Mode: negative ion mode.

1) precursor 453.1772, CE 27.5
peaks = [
    (59.0144,11,"C2H3O2-"),
    (71.0139,3),
    (73.0295,5,"C3H5O2-"),
    (85.0296,4),
    (85.0660,5,"C5H9O-"),
    (101.0245,4),
    (107.0504,3),
    (133.0660,4),
    (135.0817,32,"C9H11O-"),
    (187.1130,43,"C13H15O-"),
    (205.1235,38,"C13H17O2-"),
    (231.1029,10,"C14H15O3-"),
    (249.1133,100,"C14H17O4-"),
    (250.1168,8),
    (453.1709,12)
]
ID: C22H29O10-; most likely C22H30O10 as [M-H]-. No structure assigned.

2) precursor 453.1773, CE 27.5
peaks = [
    (59.0148,9,"C2H3O2-"),
    (73.0306,5,"C3H5O2-"),
    (85.0307,4),
    (85.0671,4),
    (101.0246,4),
    (107.0516,3),
    (120.0582,4),
    (133.0663,4),
    (135.0817,30,"C9H11O-"),
    (187.1129,40,"C13H15O-"),
    (205.1235,38,"C13H17O2-"),
    (231.1028,9,"C14H15O3-"),
    (249.1133,100,"C14H17O4-"),
    (250.1167,7),
    (453.1713,13)
]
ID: C22H29O10-; most likely C22H30O10 as [M-H]-. No structure assigned.

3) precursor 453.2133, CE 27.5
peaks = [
    (59.0138,100,"C2H3O2-"),
    (65.0397,14,"C5H5-"),
    (69.0346,5,"C4H5O-"),
    (71.0137,4,"C3H3O2-"),
    (83.0504,10,"C5H7O-"),
    (95.0504,4,"C6H7O-"),
    (97.0661,5,"C6H9O-"),
    (99.0089,29,"C4H3O3-"),
    (123.0818,5,"C8H11O-"),
    (131.0351,12,"C5H7O4-"),
    (165.0920,5,"C10H13O2-"),
    (207.1394,10,"C13H19O2-"),
    (261.1499,5,"C16H21O3-"),
    (284.1423,9),
    (299.1656,37,"C19H23O3-"),
    (317.1755,6,"C19H25O4-"),
    (331.1917,11,"C20H27O4-"),
    (393.1926,8,"C21H29O7-")
]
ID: C23H33O9-; most likely C23H34O9 as [M-H]-. No structure assigned.

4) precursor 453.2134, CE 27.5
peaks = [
    (59.0139,100,"C2H3O2-"),
    (71.0139,22,"C3H3O2-"),
    (73.0295,36,"C3H5O2-"),
    (83.0140,8,"C4H3O2-"),
    (85.0296,5,"C4H5O2-"),
    (89.0246,10,"C3H5O3-"),
    (101.0246,22,"C4H5O3-"),
    (113.0246,9,"C5H5O3-"),
    (119.0353,4),
    (231.1392,6,"C15H19O2-"),
    (393.1927,7,"C21H29O7-"),
    (411.2032,4)
]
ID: C23H33O9-; most likely C23H34O9 as [M-H]-. No structure assigned. Class: Prenol lipids.

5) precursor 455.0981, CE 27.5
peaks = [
    (78.9591,79,"O3P- metaphosphate"),
    (96.9697,100,"H2O4P- dihydrogen phosphate"),
    (138.9802,4,"C2H4O5P-"),
    (199.0014,12,"C4H8O7P- from *C(O)C(O)C(O)COP(=O)(O)O"),
    (212.0832,4,"C12H10N3O-"),
    (213.0171,10,"C5H10O7P- from *CC(O)C(O)C(O)COP(=O)(O)O"),
    (241.0734,5,"C12H9N4O2- from *n1c2nc(=O)[nH]c(=O)c-2nc2cc(C)c(C)cc21"),
    (255.0888,7,"C13H11N4O2- from *Cn1c2nc(=O)[nH]c(=O)c-2nc2cc(C)c(C)cc21"),
    (455.0975,25,"precursor")
]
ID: [M-H]- of flavin mononucleotide (C17H21N4O9P); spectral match. C(O)(COP(=O)(O)O)C(O)C(O)Cn1c2nc(=O)[nH]c(=O)c-2nc2cc(C)c(C)cc21 Stereochemistry is not determined. Class: Nucleosides, nucleotides, and analogues > Flavin nucleotides. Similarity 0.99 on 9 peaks.

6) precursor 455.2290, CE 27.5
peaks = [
    (59.0139,100,"C2H3O2-"),
    (61.9884,24),
    (65.0397,8,"C5H5-"),
    (71.0138,7,"C3H3O2-"),
    (83.0504,9,"C5H7O-"),
    (93.0347,6,"C6H5O-"),
    (99.0089,18,"C4H3O3-"),
    (109.0297,7,"C6H5O2-"),
    (131.0354,8,"C5H7O4-"),
    (141.0560,8,"C7H9O3-"),
    (141.0922,6,"C8H13O2-"),
    (179.1080,8,"C11H15O2-"),
    (301.1811,20,"C19H25O3-"),
    (319.1909,6,"C19H27O4-"),
    (345.1694,5),
    (395.2072,6,"C21H31O7-"),
    (423.2031,6,"C22H31O8-"),
    (437.2141,7)
]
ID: The ion is C23H35O9-.

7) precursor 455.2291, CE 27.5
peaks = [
    (59.0139,100,"C2H3O2-"),
    (71.0139,19,"C3H3O2-"),
    (73.0295,30,"C3H5O2-"),
    (83.0139,7,"C4H3O2-"),
    (85.0296,8,"C4H5O2-"),
    (89.0245,9,"C3H5O3-"),
    (101.0245,21,"C4H5O3-"),
    (113.0246,10,"C5H5O3-"),
    (119.0352,5,"C4H7O4-"),
    (161.0458,5,"C6H9O5-"),
    (251.1654,4),
    (413.2188,6,"C21H33O8-")
]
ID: C23H35O9-; most likely C23H36O9 as [M-H]-. No structure assigned.

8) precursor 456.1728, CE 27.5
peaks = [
    (59.0139,100,"C2H3O2-"),
    (61.9883,91),
    (71.0139,13,"C3H3O2-"),
    (73.0295,10,"C3H5O2-"),
    (74.0247,6,"C2H4NO2-"),
    (85.0296,14,"C4H5O2-"),
    (89.0245,10,"C3H5O3-"),
    (99.0451,6,"C5H7O2-"),
    (101.0246,11,"C4H5O3-"),
    (113.0245,9,"C5H5O3-"),
    (118.9811,4),
    (149.0609,12,"C9H9O2-"),
    (150.0642,5),
    (151.1127,7,"C10H15O-"),
    (161.0247,4,"C9H5O3-"),
    (180.0666,24,"C9H10NO3-"),
    (307.1764,12,"C14H27O7-"),
    (376.1767,27)
]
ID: The ion is best explained as C17H30NO13-.

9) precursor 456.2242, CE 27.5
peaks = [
    (59.0138,100,"C2H3O2-"),
    (61.9883,18),
    (71.0138,20,"C3H3O2-"),
    (73.0295,31,"C3H5O2-"),
    (98.0615,8,"C5H8NO-"),
    (104.1426,7),
    (164.0147,7),
    (214.1898,8)
]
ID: Tentative composition C22H34NO9-.

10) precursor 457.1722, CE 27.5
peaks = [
    (59.0139,100,"C2H3O2-"),
    (71.0139,6,"C3H3O2-"),
    (73.0295,5,"C3H5O2-"),
    (85.0296,4),
    (89.0246,4),
    (101.0246,6,"C4H5O3-"),
    (118.9810,6),
    (121.0296,4)
]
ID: The ion is C21H29O11-.

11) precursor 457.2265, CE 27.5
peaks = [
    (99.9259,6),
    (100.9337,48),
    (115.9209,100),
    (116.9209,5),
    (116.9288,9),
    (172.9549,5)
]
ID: No annotation.

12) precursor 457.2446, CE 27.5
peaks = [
    (59.0139,100,"C2H3O2-"),
    (61.9883,5),
    (71.0140,15,"C3H3O2-"),
    (73.0294,6,"C3H5O2-"),
    (75.0088,36,"C2H3O3-"),
    (83.0139,4),
    (85.0296,7,"C4H5O2-"),
    (86.0008,8),
    (87.0089,12,"C3H3O3-"),
    (99.0092,12,"C4H3O3-"),
    (101.0244,4),
    (101.0609,3),
    (113.0247,6,"C5H5O3-"),
    (115.0037,4,"C4H3O4-"),
    (141.0195,4,"C6H5O4-"),
    (143.0356,7,"C6H7O4-"),
    (201.0412,5,"C8H9O6-"),
    (341.1945,4)
]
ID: Tentative composition C23H37O9-.

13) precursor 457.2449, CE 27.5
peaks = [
    (59.0138,100,"C2H3O2-"),
    (71.0139,17,"C3H3O2-"),
    (73.0295,32,"C3H5O2-"),
    (83.0139,5),
    (85.0296,10,"C4H5O2-"),
    (89.0245,8,"C3H5O3-"),
    (101.0245,20,"C4H5O3-"),
    (113.0245,11,"C5H5O3-"),
    (135.0453,5),
    (161.0248,4),
    (161.0456,3,"C6H9O5-"),
    (179.0357,6)
]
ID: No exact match. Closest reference: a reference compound, CC1=CC2C(CC1OC1OC(CO)C(O)C(O)C1O)C(C)CC(=O)C2C(C)C ([M+HCOO]- 443.2287), shifted by +14.0157 (+CH2). Formula C22H36O7, [M+HCOO]-. Probably one more CH2 (methylated form or homolog); the site is not known. The formula is firmer than the structure. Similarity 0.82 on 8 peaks.

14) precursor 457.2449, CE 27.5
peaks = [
    (59.0139,100,"C2H3O2-"),
    (71.0139,18,"C3H3O2-"),
    (73.0295,35,"C3H5O2-"),
    (83.0140,6),
    (85.0295,6,"C4H5O2-"),
    (89.0245,7,"C3H5O3-"),
    (101.0245,23,"C4H5O3-"),
    (113.0246,13,"C5H5O3-"),
    (161.0460,3,"C6H9O5-")
]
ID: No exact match. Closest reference: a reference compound, CC1=CC2C(CC1OC1OC(CO)C(O)C(O)C1O)C(C)CC(=O)C2C(C)C ([M+HCOO]- 443.2287), shifted by +14.0157 (+CH2). Formula C22H36O7, [M+HCOO]-. Reads as one more CH2 (methylated form or homolog). The formula is firmer than the structure. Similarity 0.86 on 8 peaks.

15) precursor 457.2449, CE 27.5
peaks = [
    (59.0139,100,"C2H3O2-"),
    (71.0139,16,"C3H3O2-"),
    (73.0295,10,"C3H5O2-"),
    (85.0296,14,"C4H5O2-"),
    (89.0245,11,"C3H5O3-"),
    (101.0245,9,"C4H5O3-"),
    (113.0247,8,"C5H5O3-"),
    (119.0352,4,"C4H7O4-"),
    (127.0405,7,"C6H7O3-"),
    (133.0298,5,"C8H5O2-"),
    (135.0454,11,"C8H7O2-"),
    (145.0508,24,"C6H9O4-"),
    (161.0248,11,"C9H5O3-"),
    (179.0351,12,"C9H7O4-"),
    (215.1082,4,"C14H15O2-"),
    (233.1183,12,"C14H17O3-"),
    (277.1091,15),
    (295.1191,26,"C15H19O6-")
]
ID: Formula C23H38O9 ([M-H]-), rings plus double bonds: 5. No structure assigned.

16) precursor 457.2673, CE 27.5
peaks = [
    (58.0298,5,"C2H4NO-"),
    (59.0138,6,"C2H3O2-"),
    (61.9883,6),
    (73.0407,7,"C2H5N2O-"),
    (98.0250,5,"C4H4NO2-"),
    (115.0514,23,"C4H7N2O2-"),
    (129.1036,5,"C6H13N2O-"),
    (130.0875,58,"C6H12NO2-"),
    (157.1347,23,"C8H17N2O-"),
    (168.1141,3),
    (183.1140,3),
    (201.1245,9,"C9H17N2O3-"),
    (210.1256,4,"C10H16N3O2-"),
    (270.2188,19,"C14H28N3O2-"),
    (327.2403,6,"C16H31N4O3-"),
    (413.2407,100,"C19H33N4O6-"),
    (414.2435,8),
    (457.2669,12,"precursor")
]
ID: C21H37N4O7-; most likely C21H38N4O7 as [M-H]-. No structure assigned. Class: Carboxylic acids and derivatives.

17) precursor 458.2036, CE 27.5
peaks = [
    (59.0138,10,"C2H3O2-"),
    (61.9883,100),
    (71.0139,5,"C3H3O2-"),
    (85.0296,5,"C4H5O2-"),
    (279.1602,4,"C16H23O4-"),
    (343.2132,5,"C18H31O6-")
]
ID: Formula only (level 4): ion C21H32NO10-; adduct uncertain.

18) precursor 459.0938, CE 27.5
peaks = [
    (57.0345,4,"C3H5O-"),
    (59.0138,50,"C2H3O2-"),
    (71.0138,18,"C3H3O2-"),
    (73.0296,4,"C3H5O2-"),
    (75.0088,5,"C2H3O3-"),
    (85.0296,28,"C4H5O2-"),
    (87.0088,4),
    (89.0245,5,"C3H5O3-"),
    (95.0140,8,"C5H3O2-"),
    (99.0088,9,"C4H3O3-"),
    (101.0244,5,"C4H5O3-"),
    (113.0246,37,"C5H5O3-"),
    (163.0038,12),
    (175.0248,7,"C6H7O6-"),
    (268.0378,100,"C15H8O5-•"),
    (269.0417,7),
    (283.0613,61,"C16H11O5-"),
    (417.2514,4)
]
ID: C22H19O11-; most likely C22H20O11 as [M-H]-. No structure assigned. Class: Flavonoids.
Candidates for C22H20O11 [M-H]-, with the chance of each: Wogonoside, COc1c(OC2OC(C(=O)O)C(O)C(O)C2O)cc(O)c2c(=O)cc(-c3ccccc3)oc12 0.20 | Oroxyloside, COc1c(OC2OC(C(=O)O)C(O)C(O)C2O)cc2oc(-c3ccccc3)cc(=O)c2c1O 0.09 | COc1c(O)c(OC2OC(C(=O)O)C(O)C(O)C2O)cc2oc(-c3ccccc3)cc(=O)c12 0.04 | not listed 0.67

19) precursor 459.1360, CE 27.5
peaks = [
    (59.0139,23,"C2H3O2-"),
    (71.0139,15,"C3H3O2-"),
    (72.0091,16),
    (73.0295,50,"C3H5O2-"),
    (74.0248,20),
    (78.9590,4),
    (85.0295,9,"C4H5O2-"),
    (89.0247,19,"C3H5O3-"),
    (99.0089,5,"C4H3O3-"),
    (101.0244,7,"C4H5O3-"),
    (113.0248,5,"C5H5O3-"),
    (117.0195,100,"C4H5O4-"),
    (118.0512,85),
    (119.0353,6,"C4H7O4-"),
    (179.0558,9,"C6H11O6-"),
    (191.0201,4),
    (341.1089,25,"C12H21O11-")
]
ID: The ion is C16H27O15-.

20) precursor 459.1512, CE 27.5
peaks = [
    (59.0139,3),
    (71.0138,18,"C3H3O2-"),
    (115.0038,13,"C4H3O4-"),
    (165.1285,16,"C11H17O-"),
    (183.1391,68,"C11H19O2-"),
    (184.1429,4),
    (227.1291,100,"C12H19O4-"),
    (228.1321,6),
    (343.1402,5,"C16H23O8-")
]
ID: Level 4: C20H28O12 | [M-H]-.

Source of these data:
Source given for the study: Leonurus japonicus
Instrument: Q Exactive
Project: Reference metabolome of Leonurus japonicus, several tissues, redundant spectra removed
